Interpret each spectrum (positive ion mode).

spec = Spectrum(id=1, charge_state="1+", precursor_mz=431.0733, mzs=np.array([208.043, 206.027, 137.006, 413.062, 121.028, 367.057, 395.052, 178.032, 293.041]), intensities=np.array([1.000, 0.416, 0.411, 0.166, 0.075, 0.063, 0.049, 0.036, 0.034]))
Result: Ion C20H19N2O5S2+, likely [M+H]+ of C20H18N2O5S2; structure open. (p = 0.91). RT 5.0 min.
Annotated peaks: 413.062 C20H17N2O4S2+; 395.052 C20H15N2O3S2+; 367.057 C19H15N2O2S2+; 208.043 C10H10NO2S+; 206.027 C10H8NO2S+; 137.006 C7H5OS+; 121.028 C7H5O2+

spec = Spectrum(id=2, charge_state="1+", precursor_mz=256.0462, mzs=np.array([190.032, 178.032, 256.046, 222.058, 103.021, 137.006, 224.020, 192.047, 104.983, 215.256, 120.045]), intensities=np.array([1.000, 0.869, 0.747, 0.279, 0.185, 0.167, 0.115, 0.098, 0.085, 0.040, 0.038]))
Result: Ion C11H14NO2S2+, likely [M+H]+ of C11H13NO2S2; structure open. (p = 0.91). RT 5.0 min.
Annotated peaks: 256.046 precursor; 224.020 C10H10NOS2+; 222.058 C11H12NO2S+; 192.047 C10H10NOS+; 190.032 C10H8NOS+; 178.032 C9H8NOS+; 137.006 C7H5OS+; 104.983 C3H5S2+; 103.021 C4H7OS+

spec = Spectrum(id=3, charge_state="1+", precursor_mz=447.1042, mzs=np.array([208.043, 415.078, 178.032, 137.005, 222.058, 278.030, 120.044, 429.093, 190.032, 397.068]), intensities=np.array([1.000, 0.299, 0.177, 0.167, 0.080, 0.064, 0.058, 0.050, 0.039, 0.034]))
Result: Ion C21H23N2O5S2+, likely [M+H]+ of C21H22N2O5S2; structure open. (p = 0.99). RT 5.1 min.
Annotated peaks: 429.093 C21H21N2O4S2+; 415.078 C20H19N2O4S2+; 278.030 C13H12NO2S2+; 222.058 C11H12NO2S+; 208.043 C10H10NO2S+; 178.032 C9H8NOS+; 137.005 C7H5OS+; 120.044 C7H6NO+

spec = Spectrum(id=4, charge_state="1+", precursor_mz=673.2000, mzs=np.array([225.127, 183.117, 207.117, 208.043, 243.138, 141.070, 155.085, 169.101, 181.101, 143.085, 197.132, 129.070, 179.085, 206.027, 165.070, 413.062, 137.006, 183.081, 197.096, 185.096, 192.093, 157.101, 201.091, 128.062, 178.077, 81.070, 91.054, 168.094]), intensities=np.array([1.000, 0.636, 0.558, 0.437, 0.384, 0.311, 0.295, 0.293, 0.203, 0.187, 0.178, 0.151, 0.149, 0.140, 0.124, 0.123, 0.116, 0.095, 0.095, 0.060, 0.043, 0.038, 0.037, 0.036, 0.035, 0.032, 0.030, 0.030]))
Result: Formula only (level 4): ion C21H41N2O20S+; adduct uncertain. RT 5.3 min.
Annotated peaks: 243.138 C16H19O2+; 208.043 C10H10NO2S+; 206.027 C10H8NO2S+; 197.132 C15H17+; 185.096 C13H13O+; 183.117 C14H15+; 183.081 C13H11O+; 169.101 C13H13+; 155.085 C12H11+; 143.085 C11H11+; 141.070 C11H9+; 137.006 C7H5OS+; 129.070 C10H9+

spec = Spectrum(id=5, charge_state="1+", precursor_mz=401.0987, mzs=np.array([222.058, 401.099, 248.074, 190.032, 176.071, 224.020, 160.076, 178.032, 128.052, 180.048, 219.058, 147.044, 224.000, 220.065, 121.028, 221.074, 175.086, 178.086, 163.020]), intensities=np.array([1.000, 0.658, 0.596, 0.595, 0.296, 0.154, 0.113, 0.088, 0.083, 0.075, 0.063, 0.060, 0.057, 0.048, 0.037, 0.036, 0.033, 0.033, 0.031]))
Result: Ion C20H21N2O3S2+, likely [M+H]+ of C20H20N2O3S2; structure open. (p = 0.93). RT 5.4 min.
Annotated peaks: 401.099 precursor; 248.074 C13H14NO2S+; 224.020 C10H10NOS2+; 222.058 C11H12NO2S+; 219.058 C11H11N2OS+; 190.032 C10H8NOS+; 180.048 C9H10NOS+; 178.032 C9H8NOS+; 176.071 C10H10NO2+; 160.076 C10H10NO+; 147.044 C9H7O2+; 128.052 C6H10NS+

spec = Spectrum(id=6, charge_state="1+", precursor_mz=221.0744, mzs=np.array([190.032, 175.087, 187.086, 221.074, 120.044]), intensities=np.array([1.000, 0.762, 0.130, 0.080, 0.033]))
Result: Ion formula C11H13N2OS+; adduct and structure open. (p = 0.99). RT 5.4 min.
Annotated peaks: 221.074 precursor; 190.032 C10H8NOS+; 187.086 C11H11N2O+; 175.087 C10H11N2O+

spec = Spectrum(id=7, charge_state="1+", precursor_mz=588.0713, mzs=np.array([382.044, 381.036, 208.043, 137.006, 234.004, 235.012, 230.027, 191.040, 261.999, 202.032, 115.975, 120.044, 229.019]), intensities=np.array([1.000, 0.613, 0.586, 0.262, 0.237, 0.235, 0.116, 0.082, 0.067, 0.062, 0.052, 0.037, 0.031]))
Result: No confident match or formula. RT 5.5 min.

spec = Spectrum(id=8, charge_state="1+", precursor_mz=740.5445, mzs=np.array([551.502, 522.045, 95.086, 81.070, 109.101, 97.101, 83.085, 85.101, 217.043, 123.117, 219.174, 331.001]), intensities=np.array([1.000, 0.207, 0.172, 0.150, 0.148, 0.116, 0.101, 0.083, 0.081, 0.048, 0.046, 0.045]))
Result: PG 32:0, C38H75O10P, [M+NH4]+; phosphatidylglycerol (or its isomer BMP) by its class-specific fragments. RT 5.5 min.
Annotated peaks: 551.502 C35H67O4+; 219.174 C15H23O+; 123.117 C9H15+; 109.101 C8H13+; 97.101 C7H13+; 95.086 C7H11+; 85.101 C6H13+; 83.085 C6H11+; 81.070 C6H9+

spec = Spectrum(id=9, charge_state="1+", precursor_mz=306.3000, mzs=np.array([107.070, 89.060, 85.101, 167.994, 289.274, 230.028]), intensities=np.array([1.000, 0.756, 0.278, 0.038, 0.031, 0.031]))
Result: Ion C17H40NO3+, likely [M+NH4]+ of C17H36O3; structure open. Class: Organooxygen compounds. (p = 0.94). RT 5.5 min.
Ranked candidates for C17H36O3 [M+NH4]+: 2-(2-tridecoxyethoxy)ethanol, CCCCCCCCCCCCCOCCOCCO (0.16); 2-[2-(11-methyldodecoxy)ethoxy]ethanol, CC(C)CCCCCCCCCCOCCOCCO (0.08); CCC(C)CCCCCCCCCOCCOCCO (in silico) (0.03); not listed (0.73)
Annotated peaks: 107.070 C4H11O3+; 85.101 C6H13+

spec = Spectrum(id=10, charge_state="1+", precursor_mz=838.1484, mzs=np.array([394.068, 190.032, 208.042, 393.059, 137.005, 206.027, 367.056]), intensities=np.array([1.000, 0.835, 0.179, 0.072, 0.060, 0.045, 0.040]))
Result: No annotation. RT 5.6 min.

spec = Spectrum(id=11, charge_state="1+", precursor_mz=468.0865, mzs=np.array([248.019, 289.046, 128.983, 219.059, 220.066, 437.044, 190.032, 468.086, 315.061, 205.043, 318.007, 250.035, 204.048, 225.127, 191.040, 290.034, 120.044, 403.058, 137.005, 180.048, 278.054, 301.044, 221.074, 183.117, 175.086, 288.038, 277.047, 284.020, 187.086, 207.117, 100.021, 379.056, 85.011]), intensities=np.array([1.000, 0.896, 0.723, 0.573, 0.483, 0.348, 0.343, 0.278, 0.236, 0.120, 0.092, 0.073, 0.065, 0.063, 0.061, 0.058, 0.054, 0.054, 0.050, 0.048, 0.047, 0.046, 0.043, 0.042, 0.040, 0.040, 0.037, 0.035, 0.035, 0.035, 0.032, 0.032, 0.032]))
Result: Ion C23H22N3O2S3+, likely [M+H]+ of C23H21N3O2S3; structure open. (p = 0.98). RT 5.6 min.
Annotated peaks: 468.086 precursor; 437.044 C22H17N2O2S3+; 403.058 C22H15N2O2S2+; 318.007 C15H12NOS3+; 315.061 C16H15N2OS2+; 290.034 C11H16NO2S3+; 289.046 C14H13N2OS2+; 250.035 C12H12NOS2+; 248.019 C12H10NOS2+; 225.127 C16H17O+; 221.074 C11H13N2OS+; 220.066 C11H12N2OS+•; 219.059 C11H11N2OS+; 205.043 C10H9N2OS+; 204.048 C11H10NOS+; 190.032 C10H8NOS+; 183.117 C14H15+; 180.048 C9H10NOS+; 137.005 C7H5OS+; 128.983 C5H5S2+; 120.044 C7H6NO+

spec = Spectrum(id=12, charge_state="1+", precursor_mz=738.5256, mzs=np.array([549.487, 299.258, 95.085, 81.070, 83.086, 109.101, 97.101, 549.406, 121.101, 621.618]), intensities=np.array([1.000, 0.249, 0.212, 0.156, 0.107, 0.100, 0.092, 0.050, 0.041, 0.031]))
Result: [M+NH4]+ of PG 32:1, C38H73O10P (rule-based lipid annotation). Only the total of carbons and double bonds is known. RT 5.6 min.
Annotated peaks: 549.487 C35H65O4+; 299.258 C18H35O3+; 121.101 C9H13+; 109.101 C8H13+; 97.101 C7H13+; 95.085 C7H11+; 83.086 C6H11+; 81.070 C6H9+

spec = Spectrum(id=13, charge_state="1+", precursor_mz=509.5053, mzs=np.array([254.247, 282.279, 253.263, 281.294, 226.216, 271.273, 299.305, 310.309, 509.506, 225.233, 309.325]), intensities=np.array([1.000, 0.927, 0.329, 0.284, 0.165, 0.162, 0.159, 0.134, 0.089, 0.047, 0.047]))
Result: Ion C32H65N2O2+, likely [M+H]+ of C32H64N2O2; structure open. Class: Fatty Acyls. (p = 0.94). RT 5.7 min.
Ranked candidates for C32H64N2O2 [M+H]+: N-[2-(tetradecanoylamino)ethyl]hexadecanamide, CCCCCCCCCCCCCCCC(=O)NCCNC(=O)CCCCCCCCCCCCC (0.50); not listed (0.50)
Annotated peaks: 509.506 precursor; 310.309 C20H40NO+; 309.325 C20H41N2+; 299.305 C18H39N2O+; 282.279 C18H36NO+; 281.294 C18H37N2+; 271.273 C16H35N2O+; 254.247 C16H32NO+; 253.263 C16H33N2+; 226.216 C14H28NO+; 225.233 C14H29N2+

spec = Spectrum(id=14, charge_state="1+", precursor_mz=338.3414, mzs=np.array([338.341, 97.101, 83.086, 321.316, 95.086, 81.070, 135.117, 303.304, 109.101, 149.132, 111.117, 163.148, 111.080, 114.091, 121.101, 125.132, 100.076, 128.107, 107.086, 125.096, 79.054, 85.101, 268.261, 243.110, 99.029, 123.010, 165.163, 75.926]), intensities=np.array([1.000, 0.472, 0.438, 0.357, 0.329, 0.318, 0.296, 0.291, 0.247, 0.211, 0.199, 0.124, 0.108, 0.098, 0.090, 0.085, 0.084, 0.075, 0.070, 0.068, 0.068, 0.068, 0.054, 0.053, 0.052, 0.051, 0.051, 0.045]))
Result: Ion formula C22H44NO+; adduct and structure open. Class: Fatty Acyls. (p = 1.00). RT 5.8 min.
Annotated peaks: 338.341 precursor; 321.316 C22H41O+; 303.304 C22H39+; 163.148 C12H19+; 149.132 C11H17+; 135.117 C10H15+; 128.107 C7H14NO+; 125.132 C9H17+; 125.096 C8H13O+; 121.101 C9H13+; 114.091 C6H12NO+; 111.117 C8H15+; 111.080 C7H11O+; 109.101 C8H13+; 107.086 C8H11+; 100.076 C5H10NO+; 97.101 C7H13+; 95.086 C7H11+; 85.101 C6H13+; 83.086 C6H11+; 81.070 C6H9+; 79.054 C6H7+

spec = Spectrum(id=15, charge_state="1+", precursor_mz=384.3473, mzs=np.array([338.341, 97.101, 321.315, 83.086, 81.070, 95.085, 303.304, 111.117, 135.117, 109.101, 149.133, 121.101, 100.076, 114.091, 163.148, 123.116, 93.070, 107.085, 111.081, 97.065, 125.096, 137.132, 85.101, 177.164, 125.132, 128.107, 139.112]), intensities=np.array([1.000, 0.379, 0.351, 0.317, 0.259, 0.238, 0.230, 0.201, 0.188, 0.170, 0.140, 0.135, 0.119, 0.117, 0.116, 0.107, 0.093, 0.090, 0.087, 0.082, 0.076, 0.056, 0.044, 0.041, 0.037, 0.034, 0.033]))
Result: Ion C23H46NO3+, likely [M+H]+ of C23H45NO3; structure open. (p = 0.98). RT 5.8 min.
Ranked candidates for C23H45NO3 [M+H]+: 23-amino-23-oxotricosanoic acid, NC(=O)CCCCCCCCCCCCCCCCCCCCCC(=O)O (0.14); not listed (0.86)
Annotated peaks: 338.341 C22H44NO+; 321.315 C22H41O+; 303.304 C22H39+; 177.164 C13H21+; 163.148 C12H19+; 149.133 C11H17+; 137.132 C10H17+; 135.117 C10H15+; 125.096 C8H13O+; 123.116 C9H15+; 121.101 C9H13+; 114.091 C6H12NO+; 111.117 C8H15+; 111.081 C7H11O+; 109.101 C8H13+; 107.085 C8H11+; 100.076 C5H10NO+; 97.101 C7H13+; 97.065 C6H9O+; 95.085 C7H11+; 93.070 C7H9+; 85.101 C6H13+; 83.086 C6H11+; 81.070 C6H9+

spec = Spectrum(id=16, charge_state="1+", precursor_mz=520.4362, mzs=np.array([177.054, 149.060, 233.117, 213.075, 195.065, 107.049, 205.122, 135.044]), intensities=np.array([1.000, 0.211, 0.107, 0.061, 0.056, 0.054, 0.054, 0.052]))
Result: Ion C32H58NO4+, likely [M+NH4]+ of C32H54O4; structure open. (p = 0.93). RT 6.9 min.
Annotated peaks: 233.117 C14H17O3+; 205.122 C13H17O2+; 195.065 C10H11O4+; 177.054 C10H9O3+; 149.060 C9H9O2+; 135.044 C8H7O2+; 107.049 C7H7O+

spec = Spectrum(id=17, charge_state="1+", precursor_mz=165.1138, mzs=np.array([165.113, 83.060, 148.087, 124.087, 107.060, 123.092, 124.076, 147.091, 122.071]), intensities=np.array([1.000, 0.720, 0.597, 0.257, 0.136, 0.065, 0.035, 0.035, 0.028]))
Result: Ion formula C8H13N4+; adduct and structure open. (p = 1.00). RT 7.7 min.
Annotated peaks: 165.113 precursor; 148.087 C8H10N3+; 124.087 C6H10N3+; 123.092 C7H11N2+; 107.060 C6H7N2+; 83.060 C4H7N2+

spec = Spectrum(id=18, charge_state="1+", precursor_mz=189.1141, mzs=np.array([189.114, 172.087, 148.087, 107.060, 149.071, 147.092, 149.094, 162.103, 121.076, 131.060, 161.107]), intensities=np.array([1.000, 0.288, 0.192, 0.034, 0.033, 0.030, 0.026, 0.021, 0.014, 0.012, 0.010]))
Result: Ion formula C10H13N4+; adduct and structure open. (p = 1.00). RT 7.7 min.
Annotated peaks: 189.114 precursor; 172.087 C10H10N3+; 162.103 C9H12N3+; 148.087 C8H10N3+; 147.092 C9H11N2+; 131.060 C8H7N2+; 121.076 C7H9N2+; 107.060 C6H7N2+

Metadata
Species: Pseudomonas
Instrument: Q Exactive
Fraction: 5
Study: Fractions Pseudomonas
Tags: Bioactivity guided fractionation
Repository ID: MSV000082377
